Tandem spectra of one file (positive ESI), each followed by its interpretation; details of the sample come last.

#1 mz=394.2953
81.0708 (2) C6H9+
85.0286 (19) C4H5O2+
93.0689 (2) C7H9+
95.0836 (1)
109.1011 (2) C8H13+
119.0882 (3)
121.1025 (4)
135.1163 (2) C10H15+
137.0919 (1)
144.1049 (5)
149.1009 (1)
149.1313 (2)
157.0512 (5) C10H7NO+•
162.1100 (2)
172.1006 (1)
177.1253 (1)
183.0639 (2) C9H11O4+
185.1340 (2)
189.1730 (2)
267.0598 (1)
267.1571 (1)
267.2179 (1)
277.1396 (1)
346.1976 (2)
359.2248 (1)
361.2293 (2)
392.2777 (18)
394.2956 (100) C23H40NO4+ precursor
What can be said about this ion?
Ion formula C23H40NO4+; adduct and structure open. Class: Fatty Acyls. (p = 0.97). It comes off at 394 s.

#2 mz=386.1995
84.0437 (23) C4H6NO+
87.0546 (4)
99.0935 (4)
116.0717 (4)
119.0847 (3)
122.0286 (4)
130.0503 (100) C5H8NO3+
130.0869 (4)
131.1004 (6)
132.0537 (6)
136.0809 (3)
162.1386 (3)
165.1626 (3)
183.1183 (3)
199.1494 (5) C15H19+
222.1847 (4)
239.1470 (14) C14H23OS+
251.2281 (4)
255.2119 (4)
256.0544 (3)
263.1452 (4) C16H23OS+
293.1776 (4)
315.1909 (4)
351.3022 (4)
369.3091 (4)
379.2241 (4)
384.3113 (7)
384.3931 (4)
Identity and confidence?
Ion formula C19H32NO5S+; adduct and structure open. Class: Carboxylic acids and derivatives. (p = 0.92). It comes off at 402 s.

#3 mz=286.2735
83.0834 (5)
141.0893 (5)
144.9921 (6)
152.9941 (6)
160.0896 (9)
161.0568 (5)
172.9764 (7)
179.1506 (7)
180.1823 (5)
188.0607 (4)
205.1160 (6)
211.1069 (4)
212.9498 (5)
224.1326 (5)
231.1774 (5)
238.2380 (7)
239.2528 (7)
241.2041 (11)
243.0663 (5)
245.1461 (5)
259.1530 (6)
261.8957 (6)
264.1469 (7)
268.2206 (6)
268.2639 (100) C17H34NO+ (H2O lost)
269.2701 (44)
276.1257 (8)
286.2747 (11) C17H36NO2+ precursor
What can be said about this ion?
C17H36NO2+; most likely C17H35NO2 as [M+H]+. No structure assigned. (p = 0.93). It comes off at 392 s.

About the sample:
Sample origin: Mus musculus
Acquired on: maXis
Preparation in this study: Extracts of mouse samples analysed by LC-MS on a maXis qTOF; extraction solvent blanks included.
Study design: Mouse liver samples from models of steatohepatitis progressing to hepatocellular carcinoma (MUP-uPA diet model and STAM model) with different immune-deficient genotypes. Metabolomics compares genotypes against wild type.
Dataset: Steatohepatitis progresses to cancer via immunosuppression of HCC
